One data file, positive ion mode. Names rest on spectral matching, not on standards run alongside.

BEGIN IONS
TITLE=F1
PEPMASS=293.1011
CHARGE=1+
69.0334 3
197.0591 3 C13H9O2+ (loss of C2H8O4)
198.0670 2
201.0905 7 C13H13O2+ (loss of C2H4O4)
203.1060 3 C13H15O2+ (loss of C2H2O4)
211.0750 4 C14H11O2+ (loss of CH6O4)
213.0904 5 C14H13O2+ (loss of CH4O4)
219.1012 2 C13H15O3+ (loss of C2H2O3)
225.0542 3 C14H9O3+ (loss of CH8O3)
229.0853 23 C14H13O3+ (loss of CH2O2 + H2O)
231.1009 6 C14H15O3+ (loss of CH2O3)
239.0695 10 C15H11O3+ (loss of 3 H2O)
247.0957 3 C14H15O4+ (loss of CH2O2)
257.0801 100 C15H13O4+ (loss of 2 H2O)
258.0835 8
275.0907 24 C15H15O5+ (loss of H2O)
276.0942 2
293.1010 5 precursor
END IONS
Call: Putatively Altenuene (C15H16O6, [M+H]+): c1c(OC)cc2c(c1O)C(=O)OC1(C)CC(O)C(O)C=C21. Retention time: 4.0 min.

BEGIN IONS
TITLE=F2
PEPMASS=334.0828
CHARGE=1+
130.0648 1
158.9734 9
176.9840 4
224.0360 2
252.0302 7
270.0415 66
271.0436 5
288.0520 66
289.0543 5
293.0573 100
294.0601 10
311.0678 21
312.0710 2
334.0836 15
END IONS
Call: Unassigned. Retention time: 4.0 min.

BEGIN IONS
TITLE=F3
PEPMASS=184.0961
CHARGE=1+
72.0806 4 C4H10N+
83.0489 2 C5H7O+
93.0696 2
97.0645 5 C6H9O+ (loss of C3H5NO2)
107.0487 2
111.0801 3 C7H11O+ (loss of C2H3NO2)
121.0645 4 C8H9O+ (loss of CH5NO2)
124.0754 3 C7H10NO+ (loss of C2H4O2)
125.0231 2 C6H5O3+ (loss of C3H9N)
125.0593 34 C7H9O2+ (loss of C2H5NO)
139.0750 47 C8H11O2+ (loss of CH3NO)
140.0784 2
142.0495 5 C6H8NO3+ (loss of C3H6)
142.0859 4 C7H12NO2+ (loss of C2H2O)
157.0854 6 C8H13O3+ (loss of HCN)
166.0857 12 C9H12NO2+ (loss of H2O)
167.0698 27 C9H11O3+ (loss of NH3)
184.0963 100 precursor
END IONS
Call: Likely formula C9H13NO3 ([M+H]+, ion C9H14NO3+). Retention time: 4.0 min.
Ranked candidates for C9H13NO3 [M+H]+: 0.15 3-Aipta, CC(=O)C1=C(O)C(C(C)C)NC1=O | 0.85 not listed

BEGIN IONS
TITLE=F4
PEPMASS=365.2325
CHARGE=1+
81.0697 42 C6H9+
95.0489 40 C6H7O+
105.0697 26 C8H9+
107.0852 31 C8H11+
109.1009 66 C8H13+
119.0853 41 C9H11+
121.1009 49 C9H13+
123.0437 84 C7H7O2+
133.1009 31 C10H13+
141.0543 50 C7H9O3+
145.1008 26 C11H13+
147.1164 38 C11H15+
187.1477 25 C14H19+
189.1633 70 C14H21+
221.1163 49 C13H17O3+
311.1995 43 C21H27O2+ (loss of 3 H2O)
329.2100 100 C21H29O3+ (loss of 2 H2O)
347.2205 60 C21H31O4+ (loss of H2O)
END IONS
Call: Likely formula C21H32O5 ([M+H]+, ion C21H33O5+). Retention time: 4.0 min.

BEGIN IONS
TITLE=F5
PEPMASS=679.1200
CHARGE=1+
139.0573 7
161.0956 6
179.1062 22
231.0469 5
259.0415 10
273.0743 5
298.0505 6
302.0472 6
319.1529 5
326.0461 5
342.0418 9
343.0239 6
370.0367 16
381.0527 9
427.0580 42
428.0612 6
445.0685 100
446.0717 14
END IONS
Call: No annotation. Retention time: 4.1 min.

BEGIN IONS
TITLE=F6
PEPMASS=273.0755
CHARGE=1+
173.0592 1
185.0591 1
199.0748 8 C13H11O2+ (loss of C2H2O3)
203.0696 2 C12H11O3+ (loss of C3H2O2)
213.0540 2
217.0853 2 C13H13O3+ (loss of C2O2)
227.0695 20 C14H11O3+ (loss of CH2O2)
228.0732 2
230.0564 1
231.0644 4 C13H11O4+ (loss of C2H2O)
241.0486 2
245.0801 14 C14H13O4+ (loss of CO)
246.0831 1
255.0643 53 C15H11O4+ (loss of H2O)
256.0677 4
258.0512 2
259.0581 1
273.0746 100 precursor
END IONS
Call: Ion formula C15H13O5+; adduct and structure open. Retention time: 4.1 min.

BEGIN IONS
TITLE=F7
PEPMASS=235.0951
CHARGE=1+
120.0805 3
129.0695 2
151.0384 3 C8H7O3+ (loss of C5H8O)
161.0591 3 C10H9O2+ (loss of C3H6O2)
161.0956 11 C11H13O+ (loss of C2H2O3)
174.0671 7 C11H10O2+•
175.0748 22 C11H11O2+ (loss of C2H4O2)
185.0592 10 C12H9O2+ (loss of CH6O2)
189.0905 22 C12H13O2+ (loss of CH2O2)
191.0697 55 C11H11O3+ (loss of C2H4O)
192.0734 3
193.0491 6 C10H9O4+ (loss of C3H6)
205.0272 2
207.0646 7 C11H11O4+ (loss of C2H4)
217.0495 3
217.0853 62 C13H13O3+ (loss of H2O)
218.0888 5
235.0956 100 precursor
END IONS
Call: Likely formula C13H14O4 ([M+H]+, ion C13H15O4+). Retention time: 4.2 min.

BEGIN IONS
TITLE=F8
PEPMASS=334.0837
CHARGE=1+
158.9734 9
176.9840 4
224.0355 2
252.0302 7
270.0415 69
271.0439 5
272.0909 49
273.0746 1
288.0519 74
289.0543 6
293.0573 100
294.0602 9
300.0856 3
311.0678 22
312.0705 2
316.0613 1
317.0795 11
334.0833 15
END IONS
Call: Unassigned. Retention time: 4.2 min.

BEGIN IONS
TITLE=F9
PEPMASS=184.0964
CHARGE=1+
72.0807 3 C4H10N+
83.0490 2
97.0646 4 C6H9O+ (loss of C3H5NO2)
107.0488 1
111.0802 3 C7H11O+ (loss of C2H3NO2)
121.0645 4 C8H9O+ (loss of CH5NO2)
124.0755 3 C7H10NO+ (loss of C2H4O2)
125.0594 33 C7H9O2+ (loss of C2H5NO)
126.0630 1
139.0750 45 C8H11O2+ (loss of CH3NO)
140.0784 2
142.0496 4 C6H8NO3+ (loss of C3H6)
142.0860 4 C7H12NO2+ (loss of C2H2O)
157.0855 6 C8H13O3+ (loss of HCN)
166.0858 12 C9H12NO2+ (loss of H2O)
167.0698 24 C9H11O3+ (loss of NH3)
168.0732 2
184.0963 100 precursor
END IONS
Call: Likely formula C9H13NO3 ([M+H]+, ion C9H14NO3+). Retention time: 4.2 min.
Ranked candidates for C9H13NO3 [M+H]+: 0.15 3-Aipta, CC(=O)C1=C(O)C(C(C)C)NC1=O | 0.85 not listed

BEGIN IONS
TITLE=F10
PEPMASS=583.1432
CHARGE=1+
231.0646 50 C13H11O4+
233.0438 28 C12H9O5+
259.0597 19 C14H11O5+
269.0801 16 C16H13O4+
271.0592 17 C15H11O5+
273.0749 24 C15H13O5+
287.0912 16 C16H15O5+
389.0993 14
459.1052 19 C26H19O8+
487.1010 26 C27H19O9+ (loss of C2H8O4)
501.1167 36 C28H21O9+ (loss of CH6O4)
505.1118 17 C27H21O10+ (loss of C2H6O3)
529.1117 22 C29H21O10+ (loss of 3 H2O)
547.1221 100 C29H23O11+ (loss of 2 H2O)
548.1256 15
565.1319 88 C29H25O12+ (loss of H2O)
566.1359 15
583.1432 37 precursor
END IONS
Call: Ion formula C29H27O13+; adduct and structure open. Retention time: 4.2 min.

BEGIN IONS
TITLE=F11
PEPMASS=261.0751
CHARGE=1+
159.0799 3 C11H11O+
161.0591 2
167.0485 2
175.0748 2
177.0903 4 C11H13O2+ (loss of C3O3)
184.0512 5
187.0747 22 C12H11O2+ (loss of C2H2O3)
189.0903 3 C12H13O2+ (loss of C2O3)
199.0747 4 C13H11O2+ (loss of CH2O3)
205.0853 4 C12H13O3+ (loss of C2O2)
215.0695 21 C13H11O3+ (loss of CH2O2)
217.0851 29 C13H13O3+ (loss of CO2)
218.0885 2
219.0643 4 C12H11O4+ (loss of C2H2O)
233.0800 17 C13H13O4+ (loss of CO)
243.0642 54 C14H11O4+ (loss of H2O)
244.0677 4
261.0748 100 precursor
END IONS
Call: Ion formula C14H13O5+; adduct and structure open. Retention time: 4.2 min.

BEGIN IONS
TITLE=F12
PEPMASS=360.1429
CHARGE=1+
84.0805 4 C5H10N+
191.0697 5 C11H11O3+
203.0696 4 C12H11O3+
217.0486 4 C12H9O4+
219.0645 9 C12H11O4+
226.1066 16 C11H16NO4+
229.0489 3
231.0645 13 C13H11O4+
235.0593 9 C12H11O5+
247.0593 20 C13H11O5+
257.0436 73 C14H9O5+
258.0474 6
275.0542 23 C14H11O6+ (loss of C5H11N)
299.1265 4 C18H19O4+ (loss of CH3NO2)
332.1480 3 C18H22NO5+ (loss of CO)
342.0434 3
342.1323 21 C19H20NO5+ (loss of H2O)
360.1429 100 precursor
END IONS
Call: Likely formula C19H21NO6 ([M+H]+, ion C19H22NO6+). Retention time: 4.3 min.

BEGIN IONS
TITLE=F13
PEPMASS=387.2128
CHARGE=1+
139.0725 5 C6H12NaO2+
150.0909 1
163.0360 6 C7H8NaO3+
229.1555 11 C14H22NaO+
230.1591 1
247.1660 54 C14H24NaO2+
248.1696 5
297.0863 1
309.0860 1
351.0967 1
369.1059 2
369.2061 1
387.2127 100 precursor
END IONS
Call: Likely formula C21H32O5 ([M+Na]+, ion C21H32NaO5+). Retention time: 4.3 min.
Ranked candidates for C21H32O5 [M+Na]+: 0.21 Talarolutin B, CC1CC(=O)C2=C(O1)OC1(C)CCC3C(C)(C)C(O)CC(O)C3(C)C1C2 | 0.11 Tricycloalternarene 6a, CC(CCC(O)C(C)(C)O)C1=CCC2(C)OC3=C(CC12)C(=O)CCC3O | 0.11 Tricycloalternarene E, CC(CO)CCCC(C)C1=CCC2(C)OC3=C(CC12O)C(=O)C(O)CC3 | 0.08 Tricycloalternarene 6b, CC(CCC(O)C(C)(C)O)C1=CCC2(C)OC3=C(CC12)C(=O)C(O)CC3 | 0.49 not listed

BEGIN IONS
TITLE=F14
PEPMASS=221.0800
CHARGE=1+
69.0334 35 C4H5O+
83.0489 5 C5H7O+
111.0437 58 C6H7O2+
119.0852 2
121.0644 4 C8H9O+
133.1009 2
137.0230 4 C7H5O3+ (loss of C5H8O)
147.1164 6
165.0541 6 C9H9O3+ (loss of C3H4O)
175.0750 4 C11H11O2+ (loss of CH2O2)
175.1112 8
177.0541 5 C10H9O3+ (loss of C2H4O)
191.0697 5 C11H11O3+ (loss of CH2O)
193.0492 3 C10H9O4+ (loss of C2H4)
193.0855 10 C11H13O3+ (loss of CO)
203.0698 2
203.1059 3
221.0802 100 precursor
END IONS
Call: Ion formula C12H13O4+; adduct and structure open. Retention time: 4.3 min.

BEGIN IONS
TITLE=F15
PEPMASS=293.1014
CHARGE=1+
179.0334 14 C9H7O4+
197.0440 14
197.0597 3 C13H9O2+ (loss of C2H8O4)
198.0672 3
201.0905 7 C13H13O2+ (loss of C2H4O4)
203.1061 3 C13H15O2+ (loss of C2H2O4)
211.0748 4 C14H11O2+ (loss of CH6O4)
213.0904 5 C14H13O2+ (loss of CH4O4)
229.0853 23 C14H13O3+ (loss of CH2O2 + H2O)
231.1007 4 C14H15O3+ (loss of CH2O3)
239.0696 9 C15H11O3+ (loss of 3 H2O)
247.0958 10 C14H15O4+ (loss of CH2O2)
256.0678 5
257.0801 100 C15H13O4+ (loss of 2 H2O)
258.0836 9
274.0785 8
275.0907 30 C15H15O5+ (loss of H2O)
293.1012 8 precursor
END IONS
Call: [M+H]+ of C15H16O6. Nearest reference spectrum Altenuene, COc1cc(O)c2c(c1)C1=CC(O)C(O)CC1(C)OC2=O; the fit is partial, so an isomer is as likely. Class: Benzopyrans. Retention time: 4.3 min.

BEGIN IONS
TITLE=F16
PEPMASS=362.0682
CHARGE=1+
123.0439 1
255.0330 1
266.0260 1
269.9971 1
270.0576 10 C15H12NO2S+ (loss of C2H4O4)
272.0913 1
285.0207 20 C15H9O4S+ (loss of C2H7NO2)
286.0245 2
298.0522 13 C16H12NO3S+ (loss of CH2O2 + H2O)
299.0554 1
303.0309 8 C15H11O5S+ (loss of C2H5NO)
311.0234 2
326.0472 41 C17H12NO4S+ (loss of 2 H2O)
327.0503 5
344.0576 100 C17H14NO5S+ (loss of H2O)
345.0607 12
362.0681 50 precursor
END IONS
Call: Ion formula C17H16NO6S+; adduct and structure open. Retention time: 4.3 min.

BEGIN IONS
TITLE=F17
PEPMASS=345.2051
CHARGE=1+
81.0697 53 C6H9+
95.0489 75 C6H7O+
97.0646 35 C6H9O+
107.0853 55 C8H11+
109.1009 42 C8H13+
123.0437 81 C7H7O2+
141.0543 66 C7H9O3+
145.1008 98 C11H13+
147.1164 59 C11H15+
159.1164 51 C12H15+
163.0725 37
177.0879 67
187.1477 82 C14H19+
201.1633 54 C15H21+
221.1159 60 C13H17O3+
309.1835 45 C21H25O2+ (loss of 2 H2O)
327.1950 100 C21H27O3+ (loss of H2O)
345.2049 93 precursor
END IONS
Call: Ion formula C21H29O4+; adduct and structure open. Retention time: 4.3 min.

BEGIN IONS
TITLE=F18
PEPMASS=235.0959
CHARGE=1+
119.0853 3
129.0694 3
151.0385 3
157.0642 2
161.0592 2
161.0956 14 C11H13O+ (loss of C2H2O3)
174.0670 8 C11H10O2+•
175.0748 26 C11H11O2+ (loss of C2H4O2)
185.0592 14 C12H9O2+ (loss of CH6O2)
189.0905 28 C12H13O2+ (loss of CH2O2)
191.0697 53 C11H11O3+ (loss of C2H4O)
192.0733 3
193.0490 7 C10H9O4+ (loss of C3H6)
207.0644 3 C11H11O4+ (loss of C2H4)
217.0497 2
217.0852 76 C13H13O3+ (loss of H2O)
218.0887 6
235.0956 100 precursor
END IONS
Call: Likely formula C13H14O4 ([M+H]+, ion C13H15O4+). Retention time: 4.3 min.

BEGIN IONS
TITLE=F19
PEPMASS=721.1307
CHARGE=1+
370.0365 14
427.0580 42
445.0685 100
446.0715 14
510.1005 9
525.0858 12
538.0934 14
540.1136 13
566.0887 9
584.0991 15 C25H26BrF3N3O5+
628.0864 11
639.1042 22
641.1198 17
657.1150 19 C27H29BrF3N4O7+ (loss of CH2O2 + H2O)
685.1087 38 C28H29BrF3N4O8+ (loss of 2 H2O)
686.1116 9
703.1196 62 C28H31BrF3N4O9+ (loss of H2O)
704.1223 15
END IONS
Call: C28H33BrF3N4O10+ fits the precursor and fragments; [M+H]+ of C28H32BrF3N4O10. Structure not assigned. Retention time: 4.3 min.

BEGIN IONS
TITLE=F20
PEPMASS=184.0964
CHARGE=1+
72.0806 2 C4H10N+
83.0489 2 C5H7O+
93.0697 2
97.0646 4 C6H9O+ (loss of C3H5NO2)
111.0801 3 C7H11O+ (loss of C2H3NO2)
121.0645 4 C8H9O+ (loss of CH5NO2)
124.0754 3 C7H10NO+ (loss of C2H4O2)
125.0232 1
125.0594 32 C7H9O2+ (loss of C2H5NO)
126.0628 1
139.0750 44 C8H11O2+ (loss of CH3NO)
140.0785 2
142.0495 3 C6H8NO3+ (loss of C3H6)
142.0859 3 C7H12NO2+ (loss of C2H2O)
157.0854 5 C8H13O3+ (loss of HCN)
166.0857 12 C9H12NO2+ (loss of H2O)
167.0698 24 C9H11O3+ (loss of NH3)
184.0962 100 precursor
END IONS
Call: Likely formula C9H13NO3 ([M+H]+, ion C9H14NO3+). Retention time: 4.4 min.
Ranked candidates for C9H13NO3 [M+H]+: 0.15 3-Aipta, CC(=O)C1=C(O)C(C(C)C)NC1=O | 0.85 not listed

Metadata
Species: Alternaria
Acquired on: Q Exactive
Time: 3 weeks
Extract: ethyl acetate
Method: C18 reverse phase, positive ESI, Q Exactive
Material: fungal culture extract
Dataset: Chemical and Genetic Fungal Diversity
Accession: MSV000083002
